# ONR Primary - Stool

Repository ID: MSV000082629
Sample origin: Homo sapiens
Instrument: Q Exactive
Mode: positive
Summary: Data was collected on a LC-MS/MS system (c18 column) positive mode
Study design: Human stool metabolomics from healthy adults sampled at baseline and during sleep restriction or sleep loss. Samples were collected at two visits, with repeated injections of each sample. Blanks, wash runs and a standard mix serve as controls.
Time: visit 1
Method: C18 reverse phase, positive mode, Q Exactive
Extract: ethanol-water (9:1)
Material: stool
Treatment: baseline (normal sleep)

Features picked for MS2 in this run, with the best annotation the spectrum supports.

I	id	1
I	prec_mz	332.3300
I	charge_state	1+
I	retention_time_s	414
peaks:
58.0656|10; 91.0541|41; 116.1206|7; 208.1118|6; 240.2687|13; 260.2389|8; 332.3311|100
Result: Benzyl-dimethyl-tetradecylammonium, CCCCCCCCCCCCCC[N+](C)(C)Cc1ccccc1 or a close isomer (C23H42N, [M]+). Class: Benzene and substituted derivatives. (p = 0.93).
Possible structures for C23H42N [M]+ (probability): Benzyl-dimethyl-tetradecylammonium, CCCCCCCCCCCCCC[N+](C)(C)Cc1ccccc1 93% | something else 7%
Peak formulas, by exact mass: 332.3311: C23H42N+ (precursor) | 240.2687: C16H34N+ (C7H8 lost) | 91.0541: C7H7+ | 58.0656: C3H8N+

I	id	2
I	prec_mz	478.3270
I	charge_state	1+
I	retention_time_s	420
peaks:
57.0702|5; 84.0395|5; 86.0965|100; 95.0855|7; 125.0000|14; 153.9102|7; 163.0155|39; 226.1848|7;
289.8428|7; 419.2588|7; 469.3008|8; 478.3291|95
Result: Composition C24H49NO6P+; not identified further. Class: Glycerophospholipids. (p = 1.00).
Peak formulas, by exact mass: 478.3291: C24H49NO6P+ (precursor) | 163.0155: C5H8O4P+ | 125.0000: C2H6O4P+ | 95.0855: C7H11+ | 86.0965: C5H12N+ | 57.0702: C4H9+

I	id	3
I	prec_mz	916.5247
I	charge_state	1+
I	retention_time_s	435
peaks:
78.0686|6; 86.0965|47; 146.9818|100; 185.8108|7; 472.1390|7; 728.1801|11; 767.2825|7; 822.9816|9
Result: Not annotated.

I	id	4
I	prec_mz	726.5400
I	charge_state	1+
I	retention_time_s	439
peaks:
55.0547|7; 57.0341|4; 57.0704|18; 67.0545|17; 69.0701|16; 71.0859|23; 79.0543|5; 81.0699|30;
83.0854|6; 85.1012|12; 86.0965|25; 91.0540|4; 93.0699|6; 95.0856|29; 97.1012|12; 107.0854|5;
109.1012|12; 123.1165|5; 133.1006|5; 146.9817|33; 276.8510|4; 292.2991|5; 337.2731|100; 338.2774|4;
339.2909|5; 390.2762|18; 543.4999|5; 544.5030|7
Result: Composition C41H77NO7P+; not identified further. Class: Glycerophospholipids. (p = 1.00).
Peak formulas, by exact mass: 390.2762: C20H41NO4P+ | 337.2731: C21H37O3+ | 292.2991: C20H38N+ | 133.1006: C10H13+ | 123.1165: C9H15+ | 109.1012: C8H13+ | 107.0854: C8H11+ | 97.1012: C7H13+ | 95.0856: C7H11+ | 93.0699: C7H9+ | 91.0540: C7H7+ | 86.0965: C5H12N+ | 85.1012: C6H13+ | 83.0854: C6H11+ | 81.0699: C6H9+ | 79.0543: C6H7+ | 71.0859: C5H11+ | 69.0701: C5H9+ | 67.0545: C5H7+ | 57.0704: C4H9+ | 57.0341: C3H5O+ | 55.0547: C4H7+

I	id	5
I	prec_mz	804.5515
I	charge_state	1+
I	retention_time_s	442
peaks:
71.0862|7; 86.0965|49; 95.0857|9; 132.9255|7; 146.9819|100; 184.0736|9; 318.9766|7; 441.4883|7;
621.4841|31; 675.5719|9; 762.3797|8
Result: C44H80NNaO8P+; most likely C44H80NO8P as [M+Na]+. No structure assigned. Class: Glycerophospholipids. (p = 0.91).
Peak formulas, by exact mass: 146.9819: C2H5NaO4P+ | 95.0857: C7H11+ | 86.0965: C5H12N+ | 71.0862: C5H11+

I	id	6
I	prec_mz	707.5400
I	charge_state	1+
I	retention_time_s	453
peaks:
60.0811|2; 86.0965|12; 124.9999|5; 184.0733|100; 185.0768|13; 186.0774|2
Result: No confident match or formula.

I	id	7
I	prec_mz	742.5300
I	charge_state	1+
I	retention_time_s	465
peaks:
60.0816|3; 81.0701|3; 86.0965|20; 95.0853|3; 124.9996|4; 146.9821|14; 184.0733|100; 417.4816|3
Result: Unknown.

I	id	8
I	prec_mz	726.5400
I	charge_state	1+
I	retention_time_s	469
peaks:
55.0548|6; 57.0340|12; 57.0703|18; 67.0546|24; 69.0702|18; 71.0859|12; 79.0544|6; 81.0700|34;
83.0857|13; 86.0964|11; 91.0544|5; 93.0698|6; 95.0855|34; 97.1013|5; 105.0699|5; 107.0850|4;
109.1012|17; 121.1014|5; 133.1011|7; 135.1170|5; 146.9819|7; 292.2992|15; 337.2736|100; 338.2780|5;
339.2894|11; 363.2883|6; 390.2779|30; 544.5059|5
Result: Composition C41H77NO7P+; not identified further. Class: Glycerophospholipids. (p = 1.00).
Peak formulas, by exact mass: 363.2883: C23H39O3+ | 339.2894: C21H39O3+ | 337.2736: C21H37O3+ | 292.2992: C20H38N+ | 135.1170: C10H15+ | 133.1011: C10H13+ | 121.1014: C9H13+ | 109.1012: C8H13+ | 107.0850: C8H11+ | 105.0699: C8H9+ | 97.1013: C7H13+ | 95.0855: C7H11+ | 93.0698: C7H9+ | 91.0544: C7H7+ | 86.0964: C5H12N+ | 83.0857: C6H11+ | 81.0700: C6H9+ | 79.0544: C6H7+ | 71.0859: C5H11+ | 69.0702: C5H9+ | 67.0546: C5H7+ | 57.0703: C4H9+ | 57.0340: C3H5O+ | 55.0548: C4H7+

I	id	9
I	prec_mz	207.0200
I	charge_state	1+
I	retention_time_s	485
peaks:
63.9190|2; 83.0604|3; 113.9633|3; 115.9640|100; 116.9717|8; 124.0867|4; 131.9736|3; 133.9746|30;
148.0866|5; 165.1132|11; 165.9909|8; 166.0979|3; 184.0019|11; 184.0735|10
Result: Unknown.

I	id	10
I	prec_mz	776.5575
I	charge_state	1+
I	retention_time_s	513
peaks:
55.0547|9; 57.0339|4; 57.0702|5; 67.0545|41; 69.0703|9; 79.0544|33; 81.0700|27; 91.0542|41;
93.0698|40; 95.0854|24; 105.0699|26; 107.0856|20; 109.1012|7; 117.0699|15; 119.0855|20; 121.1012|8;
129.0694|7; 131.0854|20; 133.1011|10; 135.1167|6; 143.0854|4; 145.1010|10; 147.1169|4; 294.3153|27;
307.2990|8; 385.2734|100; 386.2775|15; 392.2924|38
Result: Composition C45H79NO7P+; not identified further. Class: Glycerophospholipids. (p = 0.99).
Peak formulas, by exact mass: 392.2924: C20H43NO4P+ | 385.2734: C25H37O3+ | 307.2990: C21H39O+ | 294.3153: C20H40N+ | 145.1010: C11H13+ | 135.1167: C10H15+ | 133.1011: C10H13+ | 131.0854: C10H11+ | 129.0694: C10H9+ | 121.1012: C9H13+ | 119.0855: C9H11+ | 117.0699: C9H9+ | 109.1012: C8H13+ | 107.0856: C8H11+ | 105.0699: C8H9+ | 95.0854: C7H11+ | 93.0698: C7H9+ | 91.0542: C7H7+ | 81.0700: C6H9+ | 79.0544: C6H7+ | 69.0703: C5H9+ | 67.0545: C5H7+ | 57.0702: C4H9+ | 55.0547: C4H7+

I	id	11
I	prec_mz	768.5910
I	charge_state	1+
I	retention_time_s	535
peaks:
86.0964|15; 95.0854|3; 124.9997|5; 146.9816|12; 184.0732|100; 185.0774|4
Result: Composition C44H83NO7P+; not identified further. Class: Glycerophospholipids. (p = 0.96).
Peak formulas, by exact mass: 184.0732: C5H15NO4P+ | 124.9997: C2H6O4P+ | 86.0964: C5H12N+

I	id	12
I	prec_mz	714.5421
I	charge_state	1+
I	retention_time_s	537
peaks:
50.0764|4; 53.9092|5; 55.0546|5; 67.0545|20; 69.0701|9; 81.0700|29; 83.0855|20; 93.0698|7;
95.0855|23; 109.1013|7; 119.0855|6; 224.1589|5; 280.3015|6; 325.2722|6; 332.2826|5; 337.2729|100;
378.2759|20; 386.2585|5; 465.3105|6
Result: Composition C40H77NO7P+; not identified further. Class: Glycerophospholipids. (p = 0.98).
Peak formulas, by exact mass: 378.2759: C19H41NO4P+ | 337.2729: C21H37O3+ | 119.0855: C9H11+ | 109.1013: C8H13+ | 95.0855: C7H11+ | 93.0698: C7H9+ | 83.0855: C6H11+ | 81.0700: C6H9+ | 69.0701: C5H9+ | 67.0545: C5H7+ | 55.0546: C4H7+
